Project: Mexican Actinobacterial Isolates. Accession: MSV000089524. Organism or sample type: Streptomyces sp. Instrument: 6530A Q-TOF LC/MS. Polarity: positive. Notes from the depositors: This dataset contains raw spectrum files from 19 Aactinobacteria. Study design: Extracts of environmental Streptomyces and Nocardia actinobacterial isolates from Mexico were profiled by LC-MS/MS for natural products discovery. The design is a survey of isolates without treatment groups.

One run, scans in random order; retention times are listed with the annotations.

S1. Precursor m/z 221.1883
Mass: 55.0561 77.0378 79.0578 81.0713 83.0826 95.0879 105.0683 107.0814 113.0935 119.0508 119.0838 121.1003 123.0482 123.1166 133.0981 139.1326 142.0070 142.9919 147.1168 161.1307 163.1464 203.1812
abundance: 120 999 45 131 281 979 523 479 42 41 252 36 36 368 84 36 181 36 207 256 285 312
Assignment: Composition C15H25O+; not identified further. (p = 0.97). Elutes at 20.7 min.
Fragment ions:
77.0378 C6H5+ loss of C9H20O
81.0713 C6H9+ loss of C9H16O
105.0683 C8H9+ loss of C7H16O
119.0838 C9H11+ loss of C6H14O
123.1166 C9H15+ loss of C6H10O
147.1168 C11H15+ loss of C4H10O
161.1307 C12H17+ loss of C3H8O
163.1464 C12H19+ loss of C3H6O
203.1812 C15H23+ loss of H2O

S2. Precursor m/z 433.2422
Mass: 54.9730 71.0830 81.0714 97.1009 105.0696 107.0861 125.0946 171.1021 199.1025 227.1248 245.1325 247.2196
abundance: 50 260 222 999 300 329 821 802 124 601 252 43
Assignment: Tentative composition C21H37O9+. Elutes at 21.9 min.
Fragment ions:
81.0714 C6H9+
97.1009 C7H13+
105.0696 C8H9+
107.0861 C8H11+
125.0946 C8H13O+
171.1021 C9H15O3+
227.1248 C12H19O4+

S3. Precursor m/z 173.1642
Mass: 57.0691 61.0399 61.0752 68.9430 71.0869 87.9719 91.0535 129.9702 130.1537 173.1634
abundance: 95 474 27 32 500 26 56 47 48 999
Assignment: C9H21N2O+; most likely C9H20N2O as [M+H]+. No structure assigned. (p = 0.98). Elutes at 20.4 min.
Fragment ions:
57.0691 C4H9+ loss of C5H12N2O
61.0752 C2H9N2+ loss of C7H12O
71.0869 C5H11+ loss of C4H10N2O
91.0535 C7H7+ loss of C2H14N2O
173.1634 C9H21N2O+ precursor
Chance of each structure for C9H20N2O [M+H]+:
octylurea, CCCCCCCCNC(N)=O, p=0.15
2-ethylhexylurea, CCCCC(CC)CNC(N)=O, p=0.04
not listed, p=0.81

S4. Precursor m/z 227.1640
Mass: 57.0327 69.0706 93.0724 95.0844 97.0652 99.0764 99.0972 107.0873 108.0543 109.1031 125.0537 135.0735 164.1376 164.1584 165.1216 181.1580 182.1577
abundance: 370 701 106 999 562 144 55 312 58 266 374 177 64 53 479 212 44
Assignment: Composition C13H23O3+; not identified further. (p = 0.94). Elutes at 19.9 min.
Fragment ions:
57.0327 C3H5O+ loss of C10H18O2
69.0706 C5H9+ loss of C8H14O3
95.0844 C7H11+ loss of C6H12O3
97.0652 C6H9O+ loss of C7H14O2
181.1580 C12H21O+ loss of CH2O2
Chance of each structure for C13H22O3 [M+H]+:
Fresh decan-2-one, CC1CCC(C(C)C)C2(C1)OC(=O)C(C)O2, p=0.17
CC12CCOC1OOC(C)(C1CCCC1)C2, p=0.12
Harzianumol D, CC=CCCC(=O)C(O)C(O)CCC=CC, p=0.06
not listed, p=0.65

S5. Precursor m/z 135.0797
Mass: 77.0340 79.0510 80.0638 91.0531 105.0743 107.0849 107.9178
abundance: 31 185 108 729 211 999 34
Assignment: C9H11O+; most likely C9H10O as [M+H]+. No structure assigned. (p = 0.95). Elutes at 20.4 min.
Fragment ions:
91.0531 C7H7+ loss of C2H4O
107.0849 C8H11+ loss of CO
Chance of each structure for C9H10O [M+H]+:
3,4-Dimethylbenzaldehyde, Cc1ccc(C=O)cc1C, p=0.10
2,4-Dimethylbenzaldehyde, Cc1ccc(C=O)c(C)c1, p=0.10
not listed, p=0.80

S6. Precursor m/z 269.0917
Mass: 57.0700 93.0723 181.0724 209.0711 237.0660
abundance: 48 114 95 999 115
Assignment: C15H13N2O3+; most likely C15H12N2O3 as [M+H]+. No structure assigned. (p = 0.91). Elutes at 23.7 min.
Fragment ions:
209.0711 C13H9N2O+ loss of C2H4O2
237.0660 C14H9N2O2+ loss of CH4O

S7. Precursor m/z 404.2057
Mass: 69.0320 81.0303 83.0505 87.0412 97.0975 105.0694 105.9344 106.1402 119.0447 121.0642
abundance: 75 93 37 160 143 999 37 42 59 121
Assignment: C22H30NO6+; most likely C22H26O6 as [M+NH4]+. No structure assigned. (p = 0.93). Elutes at 24.1 min.
Fragment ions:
69.0320 C4H5O+
105.0694 C8H9+
121.0642 C8H9O+
Chance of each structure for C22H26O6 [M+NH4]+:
Cc1ccc(C2OC3COC(c4ccc(C)cc4)OC3C(C(O)CO)O2)cc1, p=0.44
Cc1ccc(C2OCC(C(O)C(O)C3COC(c4ccc(C)cc4)O3)O2)cc1, p=0.09
Cc1ccccc1C1OC2COC(c3ccccc3C)OC2C(C(O)CO)O1, p=0.04
Cc1ccc(C2OCC(C3OC(c4ccc(C)cc4)OC3C(O)CO)O2)cc1, p=0.03
not listed, p=0.40

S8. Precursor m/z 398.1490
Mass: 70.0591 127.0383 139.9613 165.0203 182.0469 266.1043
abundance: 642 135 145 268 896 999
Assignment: C16H24N5O5S+; most likely C16H23N5O5S as [M+H]+. No structure assigned. (p = 0.94). Elutes at 13.4 min.
Fragment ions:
127.0383 C6H7O3+
165.0203 C5H9O4S+
Chance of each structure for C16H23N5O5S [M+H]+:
2-Methylthioribosyl-trans-zeatin, CSc1nc(NCC=C(C)CO)c2ncn(C3OC(CO)C(O)C3O)c2n1, p=0.48
CSc1nc(NC(O)C=C(C)C)c2ncn(C3OC(CO)C(O)C3O)c2n1, p=0.04
not listed, p=0.48

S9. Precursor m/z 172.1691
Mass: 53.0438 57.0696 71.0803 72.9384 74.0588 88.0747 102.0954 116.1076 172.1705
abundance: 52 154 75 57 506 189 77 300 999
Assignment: C10H22NO+; most likely C10H21NO as [M+H]+. No structure assigned. (p = 0.96). Elutes at 24.4 min.
Fragment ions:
57.0696 C4H9+ loss of C6H13NO
74.0588 C3H8NO+ loss of C7H14
88.0747 C4H10NO+ loss of C6H12
116.1076 C6H14NO+ loss of C4H8
172.1705 C10H22NO+ precursor
Chance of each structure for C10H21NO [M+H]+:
Decanamide, CCCCCCCCCC(N)=O, p=0.42
N-pentylpentanamide, CCCCCNC(=O)CCCC, p=0.04
N-butyl-4-methylpentanamide, CCCCNC(=O)CCC(C)C, p=0.03
N-butylhexanamide, CCCCCC(=O)NCCCC, p=0.03
not listed, p=0.48

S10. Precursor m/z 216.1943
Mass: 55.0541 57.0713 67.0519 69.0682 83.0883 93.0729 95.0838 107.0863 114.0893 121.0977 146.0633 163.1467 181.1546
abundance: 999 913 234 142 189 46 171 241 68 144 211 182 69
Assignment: Composition C12H26NO2+; not identified further. (p = 0.96). Elutes at 18.2 min.
Fragment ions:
55.0541 C4H7+ loss of C8H19NO2
57.0713 C4H9+ loss of C8H17NO2
69.0682 C5H9+ loss of C7H17NO2
95.0838 C7H11+ loss of C5H15NO2
107.0863 C8H11+ loss of C4H15NO2
114.0893 C6H12NO+ loss of C6H14O
163.1467 C12H19+ loss of 2 H2O + NH3

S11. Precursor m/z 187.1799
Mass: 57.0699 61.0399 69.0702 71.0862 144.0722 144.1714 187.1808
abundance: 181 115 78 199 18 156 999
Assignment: C10H23N2O+; most likely C10H22N2O as [M+H]+. No structure assigned. (p = 0.97). Elutes at 23.0 min.
Fragment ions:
57.0699 C4H9+ loss of C6H14N2O
69.0702 C5H9+ loss of C5H14N2O
71.0862 C5H11+ loss of C5H12N2O
187.1808 C10H23N2O+ precursor
Chance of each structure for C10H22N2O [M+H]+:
7-methyloctylurea, CC(C)CCCCCCNC(N)=O, p=0.21
nonylurea, CCCCCCCCCNC(N)=O, p=0.05
not listed, p=0.74

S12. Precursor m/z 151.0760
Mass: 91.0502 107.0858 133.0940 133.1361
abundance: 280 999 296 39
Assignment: C9H11O2+; most likely C9H10O2 as [M+H]+. No structure assigned. (p = 0.93). Elutes at 17.7 min.
Fragment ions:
107.0858 C8H11+ loss of CO2
Chance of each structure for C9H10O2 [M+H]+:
Hydrocinnamic acid, O=C(O)CCc1ccccc1, p=0.42
methyl bicyclo[2.2.1]hepta-2,5-diene-1-carboxylate, COC(=O)C12C=CC(C=C1)C2, p=0.06
Benzyl acetate, CC(=O)OCc1ccccc1, p=0.04
not listed, p=0.48
